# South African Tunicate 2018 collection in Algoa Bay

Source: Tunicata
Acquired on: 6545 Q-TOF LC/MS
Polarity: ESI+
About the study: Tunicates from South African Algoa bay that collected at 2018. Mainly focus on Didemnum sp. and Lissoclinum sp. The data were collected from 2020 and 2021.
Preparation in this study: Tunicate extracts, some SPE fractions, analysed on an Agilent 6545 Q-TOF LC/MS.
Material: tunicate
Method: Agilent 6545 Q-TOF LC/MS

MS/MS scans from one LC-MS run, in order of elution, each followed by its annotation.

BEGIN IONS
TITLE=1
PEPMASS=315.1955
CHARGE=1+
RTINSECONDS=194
55.0548 33 C4H7+
57.0689 26 C4H9+
65.0391 32 C5H5+
67.0531 51
78.0401 22
79.0533 18 C6H7+
81.0710 9
91.0541 58 C7H7+
93.0691 72 C7H9+
103.0546 21 C8H7+
104.0586 17
105.0684 28
115.0541 79 C9H7+
116.0613 15 C9H8+•
118.0738 15
128.0624 100 C10H8+•
129.0693 45 C10H9+
130.0771 21 C10H10+•
141.0699 27 C11H9+
143.0863 65 C11H11+
154.0720 24
155.0862 21 C12H11+
165.0699 20 C13H9+
167.0810 13
178.0759 15
179.0863 12
195.1039 8
214.1214 16
END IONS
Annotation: The ion is C20H27O3+.

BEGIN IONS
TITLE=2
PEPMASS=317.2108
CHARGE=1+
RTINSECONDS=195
55.0556 58
56.0481 37
57.0702 25 C4H9+
67.0537 83 C5H7+
77.0389 39 C6H5+
78.0460 25 C6H6+•
79.0545 44 C6H7+
81.0695 42 C6H9+
91.0543 100 C7H7+
93.0697 48 C7H9+
95.0848 45 C7H11+
105.0699 48 C8H9+
107.0849 81 C8H11+
108.0882 36
116.9318 44
119.0488 28 C8H7O+
119.0862 62 C9H11+
121.0758 30
137.0609 49
144.0916 52
154.0773 59 C12H10+•
155.0836 52
167.0870 44
171.0795 24 C12H11O+
178.0768 35
181.1035 33
187.1147 22
222.1425 32
END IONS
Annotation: The ion is C20H29O3+.
Possible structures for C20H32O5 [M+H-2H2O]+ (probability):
  9% PGI2, CCCCCC(O)C=CC1C(O)CC2OC(=CCCCC(=O)O)CC21
  3% Prostaglandin H2, CCCCCC(O)C=CC1C2CC(OO2)C1CC=CCCCC(=O)O
  88% not listed

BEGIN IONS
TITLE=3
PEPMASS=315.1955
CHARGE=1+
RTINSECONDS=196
55.0549 33 C4H7+
75.0241 28
133.0990 19
135.0792 15
137.0960 31 C9H13O+
140.0802 24
145.1009 26 C11H13+
149.0959 37 C10H13O+
155.0829 32
157.0621 11
159.0804 20 C11H11O+
171.0835 30
175.1115 17 C12H15O+
185.0955 14 C13H13O+
187.1111 100 C13H15O+
188.1152 41
189.1297 12
191.1431 32 C13H19O+
197.1321 33 C15H17+
198.9384 26
199.1129 40
210.1047 16 C15H14O+•
213.1257 11
215.1456 16
233.1174 18 C14H17O3+ (C6H10 lost)
269.1862 33
271.2068 40 C19H27O+ (CO2 lost)
315.1966 22 C20H27O3+ precursor
END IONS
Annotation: The ion is C20H27O3+.
Possible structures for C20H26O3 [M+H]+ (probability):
  8% CC(C)c1ccc2c(c1)C(=O)CC1C(C)(C(=O)O)CCCC21C
  3% Taxodione, CC(C)C1=CC2=CC(=O)C3C(C)(C)CCCC3(C)C2=C(O)C1=O
  89% not listed

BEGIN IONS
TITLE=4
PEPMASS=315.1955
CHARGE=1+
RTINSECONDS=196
69.0704 15 C5H9+
77.0378 100 C6H5+
83.0133 28 C4H3O2+
87.0442 23 C4H7O2+
88.0764 15
91.0542 50 C7H7+
93.0683 18
102.9519 14
103.0528 20
115.0536 29 C9H7+
117.0681 15
127.0544 16 C10H7+
128.0613 39 C10H8+•
129.0700 51 C10H9+
130.0766 31
131.0860 29 C10H11+
134.0740 19
145.0631 26
145.1026 29
155.0867 26
156.0922 22
158.0708 24
165.0699 30 C13H9+
167.0814 14
172.0855 25
186.0749 19
187.1106 17 C13H15O+
223.1438 17
END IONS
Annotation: The ion is C20H27O3+.
Possible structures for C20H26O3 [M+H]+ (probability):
  10% C#CC1(O)CCC2C3CCC4=CC(=O)CCC4(O)C3CCC21C
  90% not listed

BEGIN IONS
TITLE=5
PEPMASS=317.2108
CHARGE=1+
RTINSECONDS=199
67.0542 56 C5H7+
69.0685 36
74.0594 30
79.0537 86 C6H7+
81.0705 100 C6H9+
88.0745 17
91.0541 42 C7H7+
93.0701 71 C7H9+
95.0859 36 C7H11+
105.0682 27
106.0711 43
107.0864 70
107.8968 27
117.0685 35
121.0988 13
131.0857 29 C10H11+
137.1332 22 C10H17+
149.0958 26 C10H13O+
157.1009 14 C12H13+
159.1160 24 C12H15+
171.1137 49
173.1314 34 C13H17+
185.1335 39
199.1425 15
201.1241 16
238.1097 41
239.0950 25
301.1466 11
END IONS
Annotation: The ion is C20H29O3+.

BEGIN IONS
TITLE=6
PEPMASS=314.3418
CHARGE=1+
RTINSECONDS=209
53.0392 9 C4H5+
55.0540 7 C4H7+
57.0702 100 C4H9+
58.0654 14 C3H8N+
58.0736 14
62.0603 23 C2H8NO+
71.0852 11 C5H11+
79.0546 15
81.0708 7
83.0855 7 C6H11+
91.0537 6
93.0713 9
105.0699 6
131.0951 7
145.0633 16
147.0806 6
157.0654 19
159.1158 6
169.1008 9
171.0793 12
171.1158 8
182.1098 9
187.1118 28
197.1313 7
199.1118 7
211.1467 7
215.1413 8
253.1926 6
END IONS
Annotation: The ion is C20H44NO+.

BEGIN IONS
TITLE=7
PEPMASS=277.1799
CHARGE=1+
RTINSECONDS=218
57.0701 100 C4H9+
77.0391 30 C6H5+
81.0335 28 C5H5O+
91.0539 6 C7H7+
93.0706 61 C7H9+
95.0053 4
95.0834 25
105.0699 28 C8H9+
110.9534 8
117.0679 20
131.0344 5
131.0857 12 C10H11+
133.0653 11 C9H9O+
135.0420 25
142.0651 10
147.0364 13
169.8632 19
181.1022 10
183.1111 25
201.0433 10
202.1284 11
203.0569 34
215.0271 16
END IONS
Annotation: The ion is C17H25O3+.

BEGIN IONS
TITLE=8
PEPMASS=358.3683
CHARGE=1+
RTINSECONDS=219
57.0707 10 C4H9+
59.9906 13
67.0541 21 C5H7+
69.0700 8 C5H9+
70.0656 100 C4H8N+
71.0862 34 C5H11+
72.0890 6
73.0280 5 C3H5O2+
85.1033 5
86.0964 11 C5H12N+
88.0753 58 C4H10NO+
89.0791 11
98.0311 14
102.0911 39 C5H12NO+
106.0857 24 C4H12NO2+
107.0857 7 C8H11+
109.1024 10
110.0953 5
116.0526 17
186.0953 7
200.1166 8
209.1319 6
214.0953 6
229.1546 5
314.3403 16 C20H44NO+ (C2H4O lost)
316.1528 4
340.3505 5
358.3657 11 C22H48NO2+ precursor
END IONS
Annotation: C22H48NO2+; most likely C22H47NO2 as [M+H]+. No structure assigned.
Possible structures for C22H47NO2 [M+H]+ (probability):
  18% Stearyldiethanolamine, CCCCCCCCCCCCCCCCCCN(CCO)CCO
  82% not listed

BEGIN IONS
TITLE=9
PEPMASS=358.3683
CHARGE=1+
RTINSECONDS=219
53.0389 20 C4H5+
57.0694 41 C4H9+
59.9899 16
60.0005 3
60.0434 19
62.0605 15
70.0660 100
88.0211 23
88.0743 14
90.0620 17
117.0678 11
124.9374 8
128.0597 5
129.0692 14
154.0756 3
154.1572 9
158.0966 13
159.0890 10
169.0864 21
174.8769 17
176.9938 15
250.1051 2
END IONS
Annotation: The ion is C22H48NO2+. Likely class: Fatty Acyls.

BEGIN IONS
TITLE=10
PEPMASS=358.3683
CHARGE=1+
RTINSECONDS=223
51.9408 14
55.0546 34 C4H7+
57.0691 100 C4H9+
57.0893 3
58.0649 9 C3H8N+
60.0438 32 C2H6NO+
70.0649 94 C4H8N+
71.0661 44
79.0536 24 C6H7+
88.0758 79 C4H10NO+
90.0163 50
102.0905 21 C5H12NO+
106.0855 40 C4H12NO2+
107.0866 54
134.0722 18
135.0823 9
148.0750 19
159.0848 21
172.0735 56
187.1102 17
190.0802 9
END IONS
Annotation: The ion is C22H48NO2+.
Possible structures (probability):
  13% Stearyldiethanolamine, CCCCCCCCCCCCCCCCCCN(CCO)CCO as [M+H]+
  5% behenic-acid, CCCCCCCCCCCCCCCCCCCCCC(=O)O as [M+NH4]+
  82% not listed

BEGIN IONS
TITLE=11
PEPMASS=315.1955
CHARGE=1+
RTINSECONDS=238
58.0652 30
65.0381 15 C5H5+
77.0394 100 C6H5+
79.0534 72 C6H7+
84.9597 17
85.0636 26
91.0543 73 C7H7+
93.0697 45 C7H9+
94.0699 31
101.9028 21
107.0846 20 C8H11+
117.0645 32
120.0932 22 C9H12+•
128.0626 28 C10H8+•
129.0679 23
131.0859 49 C10H11+
141.0699 70 C11H9+
143.0569 21
143.0845 25 C11H11+
144.0557 17
144.0933 33 C11H12+•
145.0628 20
145.0993 23
147.0766 31
154.0752 24
155.0862 16 C12H11+
156.0924 27 C12H12+•
170.0725 24 C12H10O+•
END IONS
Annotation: The ion is C20H27O3+.

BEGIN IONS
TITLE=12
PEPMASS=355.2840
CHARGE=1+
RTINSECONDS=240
55.0539 28 C4H7+
57.0337 24 C3H5O+
57.0703 100 C4H9+
66.0459 10
70.0664 7
71.0854 11 C5H11+
72.0445 5
73.0639 12 C4H9O+
83.0858 15 C6H11+
88.0223 4
88.0763 12
89.0607 5
91.0542 17 C7H7+
93.0695 23 C7H9+
95.0845 28 C7H11+
97.0997 7
106.0852 11
119.0859 9 C9H11+
133.0997 11
158.0997 11
171.0795 5
181.0989 14
199.0841 3
227.1521 10
237.0901 14
248.8320 11
253.1538 14
264.1793 12
END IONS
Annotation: The ion is C21H39O4+.

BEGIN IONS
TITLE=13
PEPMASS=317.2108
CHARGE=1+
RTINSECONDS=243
55.0546 88 C4H7+
59.0598 13
67.0551 56 C5H7+
77.0377 35 C6H5+
79.0537 49 C6H7+
81.0706 33 C6H9+
82.0149 28
82.0375 2
91.0543 100 C7H7+
93.0681 62
103.0530 10
105.0690 36 C8H9+
107.0464 7
119.0844 30
121.1019 38 C9H13+
143.0856 9 C11H11+
147.0819 10
153.0708 11
155.0833 12
167.0854 20 C13H11+
180.0900 3
185.0959 12 C13H13O+
195.1143 7
213.1247 29
END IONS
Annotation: The ion is C20H29O3+.
Possible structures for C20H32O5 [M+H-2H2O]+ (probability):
  17% PGI2, CCCCCC(O)C=CC1C(O)CC2OC(=CCCCC(=O)O)CC21
  10% PGD2 (LMFA03010004), CCCCCC(O)C=CC1C(=O)CC(O)C1CC=CCCCC(=O)O
  7% Prostaglandin E2, CCCCCC(O)C=CC1C(O)CC(=O)C1CC=CCCCC(=O)O
  66% not listed

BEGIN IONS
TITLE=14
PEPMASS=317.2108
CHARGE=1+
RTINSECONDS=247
55.0554 34
58.0653 45
69.0707 46 C5H9+
71.0837 25
81.0693 75 C6H9+
83.0482 48 C5H7O+
87.0437 34 C4H7O2+
88.0744 51
93.0693 100 C7H9+
95.0852 50 C7H11+
97.1000 28
105.0704 71 C8H9+
109.0654 26 C7H9O+
119.0854 40 C9H11+
121.0503 31
135.0789 39
135.1161 68 C10H15+
147.1167 73 C11H15+
159.0795 27 C11H11O+
163.1118 21 C11H15O+
165.1272 28 C11H17O+
173.0921 26
175.1128 45
197.1332 22 C15H17+
199.1484 36 C15H19+
218.1518 23
237.8783 26
239.1552 24
END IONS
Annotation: The ion is C20H29O3+.
Possible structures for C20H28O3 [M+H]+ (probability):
  10% hydroxyretinoate, CC(C=CC1=C(C)C(O)CCC1(C)C)=CC=CC(C)=CC(=O)O
  5% 5,6-epoxyretinoate, CC(C=CC12OC1(C)CCCC2(C)C)=CC=CC(C)=CC(=O)O
  4% CC(C=CC=C(C)C1C=C2C(C)(C)CCCC2(C)O1)=CC(=O)O
  81% not listed

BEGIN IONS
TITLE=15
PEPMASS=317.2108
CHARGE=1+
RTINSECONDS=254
53.0391 49 C4H5+
55.0184 79 C3H3O+
57.0686 39
69.0709 54
88.0754 32
93.0703 75 C7H9+
94.0729 22
95.0861 51 C7H11+
107.0478 24
118.0742 37
119.0883 53
120.9531 25
121.0645 48 C8H9O+
143.0858 36 C11H11+
144.0884 26
147.1182 22
151.1116 46 C10H15O+
159.0809 100 C11H11O+
161.0941 24
161.1317 48 C12H17+
171.0796 25 C12H11O+
171.1166 56 C13H15+
187.1486 54 C14H19+
190.1295 27
203.1449 20
209.1273 25
237.1013 42
261.0925 38
END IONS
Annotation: The ion is C20H29O3+.

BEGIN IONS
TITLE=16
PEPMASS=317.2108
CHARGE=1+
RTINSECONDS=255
55.0549 100 C4H7+
57.0343 33 C3H5O+
57.0695 87 C4H9+
69.0706 16 C5H9+
79.0530 17
81.0697 20 C6H9+
88.0216 18
88.0744 15
91.0536 14 C7H7+
93.0705 29 C7H9+
95.0846 58 C7H11+
102.0908 26
105.0692 31 C8H9+
107.0870 52
109.1021 43
131.0850 53 C10H11+
137.0981 32
143.0882 27
145.0667 14
146.1024 19
156.0923 26 C12H12+•
159.0823 23
163.1113 24 C11H15O+
189.1269 42 C13H17O+
210.1179 23
213.1643 17 C16H21+
238.0852 13
304.8713 20
END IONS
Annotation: The ion is C20H29O3+.

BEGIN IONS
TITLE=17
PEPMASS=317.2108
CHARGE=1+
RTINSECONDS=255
55.0546 20 C4H7+
57.0710 21
59.0489 10 C3H7O+
67.0546 50 C5H7+
91.0536 100 C7H7+
92.0619 20 C7H8+•
93.0342 24 C6H5O+
93.0689 10 C7H9+
93.0814 23
98.9604 9
105.0705 37 C8H9+
106.0725 25
115.0541 29 C9H7+
117.0691 38 C9H9+
119.0843 15
128.0628 43 C10H8+•
129.8725 33
130.0734 34
133.0629 21
143.0851 12 C11H11+
146.0708 15
147.1164 9 C11H15+
155.0859 23 C12H11+
159.1176 9 C12H15+
163.1117 26 C11H15O+
169.1001 16 C13H13+
186.1248 29
214.1318 21
END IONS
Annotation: The ion is C20H29O3+.
Possible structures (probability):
  6% PGI2, CCCCCC(O)C=CC1C(O)CC2OC(=CCCCC(=O)O)CC21 as [M+H-2H2O]+
  4% 15-deoxy-PGJ2, CCCCCC=CC=C1C(=O)C=CC1CC=CCCCC(=O)O as [M+H]+
  3% Prostaglandin H2, CCCCCC(O)C=CC1C2CC(OO2)C1CC=CCCCC(=O)O as [M+H-2H2O]+
  87% not listed

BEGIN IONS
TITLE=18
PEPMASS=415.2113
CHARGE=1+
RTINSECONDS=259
53.0404 18
59.0490 16 C3H7O+
78.0471 17 C6H6+•
83.0847 9 C6H11+
91.0533 51 C7H7+
92.0549 12
93.0681 10
103.0519 43
104.0614 16 C8H8+•
108.0879 5
115.0530 8
117.0692 34 C9H9+
118.0705 12
119.0853 100 C9H11+
120.0900 8
135.0790 14
145.0993 10
147.1166 10 C11H15+
169.0992 4
189.0489 17
199.1040 9
219.1201 8
240.1305 5
261.8622 9
288.1587 9
333.7369 11
END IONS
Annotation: The ion is C24H31O6+.
Possible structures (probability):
  24% Schizandrin, COc1cc2c(c(OC)c1OC)-c1c(cc(OC)c(OC)c1OC)CC(C)(O)C(C)C2 as [M+H-H2O]+
  8% Dimethyldibenzylidene sorbitol, Cc1ccc(C2OC3COC(c4ccc(C)c(C)c4)OC3C(C(O)CO)O2)cc1C as [M+H]+
  4% CCc1ccc(C2OC3COC(c4ccc(CC)cc4)OC3C(C(O)CO)O2)cc1 as [M+H]+
  64% not listed

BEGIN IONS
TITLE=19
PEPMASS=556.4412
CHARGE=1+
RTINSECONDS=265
57.0712 37
89.0595 100 C4H9O2+
125.1322 19 C9H17+
128.0802 23
131.0689 27
133.0854 43 C6H13O3+
134.0891 37
135.0885 26
175.0956 15 C8H15O4+
177.1126 88 C8H17O4+
177.1641 3
179.1319 17
223.1444 6
283.1726 30
309.1908 7
328.1964 5 C13H30NO8+
371.2289 41 C16H35O9+
372.2290 33
441.2642 3
459.2281 10
469.1912 4
495.6590 18
END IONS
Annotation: The ion is C28H62NO9+. Likely class: Organooxygen compounds.

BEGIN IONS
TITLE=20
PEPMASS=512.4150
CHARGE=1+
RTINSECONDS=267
89.0598 100 C4H9O2+
90.0624 5
100.1114 6
117.0907 8 C6H13O2+
132.0727 5
133.0855 68 C6H13O3+
134.0883 12
177.1125 19 C8H17O4+
221.1388 2
239.1496 19 C10H23O6+
244.9606 4
270.2406 5
283.1709 7
285.1538 6 C11H25O8+
298.3141 3
299.3111 2
301.2717 7
315.1770 4
327.2008 82 C14H31O8+
328.2043 8
467.8015 8
469.7619 7
471.2037 4
485.3304 3
512.4151 3 C26H58NO8+ precursor
END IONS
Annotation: C26H58NO8+; most likely C26H54O8 as [M+NH4]+. No structure assigned. Likely class: Organooxygen compounds.
Possible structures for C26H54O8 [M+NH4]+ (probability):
  30% Dodecylheptaglycol, CCCCCCCCCCCCOCCOCCOCCOCCOCCOCCOCCO
  5% CCCCCCCCCCC(C)OCCOCCOCCOCCOCCOCCOCCO (in silico)
  65% not listed

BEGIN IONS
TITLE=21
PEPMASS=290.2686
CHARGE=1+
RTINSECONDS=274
55.0544 16 C4H7+
56.0495 56 C3H6N+
57.0694 89 C4H9+
60.9861 17
79.0525 43
88.0760 100 C4H10NO+
118.0855 33 C5H12NO2+
140.0584 7
158.0742 20
173.8908 10
204.8326 22
250.1114 16
251.1228 3
END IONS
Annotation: The ion is C16H36NO3+. Likely class: Organonitrogen compounds.
Possible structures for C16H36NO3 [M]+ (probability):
  30% dodecyl-hydroxy-bis(2-hydroxyethyl)azanium, CCCCCCCCCCCC[N+](O)(CCO)CCO
  70% not listed

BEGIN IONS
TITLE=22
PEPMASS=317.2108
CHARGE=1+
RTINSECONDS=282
51.0077 33 H3O3+
55.0183 67 C3H3O+
55.0547 39 C4H7+
66.0406 20
67.0550 93 C5H7+
69.0704 59 C5H9+
77.0390 95 C6H5+
88.0746 13
91.0378 71
91.0542 78 C7H7+
93.0698 100 C7H9+
96.0814 29
102.0374 30
104.0622 64 C8H8+•
107.0879 30
115.0520 81
119.0849 27 C9H11+
128.0608 47
129.0671 15
130.0537 28
131.0847 45 C10H11+
142.9206 5
149.0959 25 C10H13O+
155.0836 38
157.1015 32 C12H13+
165.0744 29
188.1438 21
247.1081 18
END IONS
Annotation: The ion is C20H29O3+.
Possible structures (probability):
  9% PGI2, CCCCCC(O)C=CC1C(O)CC2OC(=CCCCC(=O)O)CC21 as [M+H-2H2O]+
  4% Prostaglandin H2, CCCCCC(O)C=CC1C2CC(OO2)C1CC=CCCCC(=O)O as [M+H-2H2O]+
  4% 15-deoxy-PGJ2, CCCCCC=CC=C1C(=O)C=CC1CC=CCCCC(=O)O as [M+H]+
  83% not listed
